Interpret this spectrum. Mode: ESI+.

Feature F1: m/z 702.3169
strong (>30%): 155.0784 [C5H10F3N2+] 169.1300 197.1245 [C8H16F3N2+] 328.2165 375.1078 385.2370 472.1586 [C22H23FN5O6+] 543.2292 571.2247 702.3170 [C34H43F3N7O6+ precursor]
Result: Level 4: C34H42F3N7O6 | [M+H]+. Observed at 182 s.

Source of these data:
Organism or sample type: Mus musculus
Acquired on: impact
Preparation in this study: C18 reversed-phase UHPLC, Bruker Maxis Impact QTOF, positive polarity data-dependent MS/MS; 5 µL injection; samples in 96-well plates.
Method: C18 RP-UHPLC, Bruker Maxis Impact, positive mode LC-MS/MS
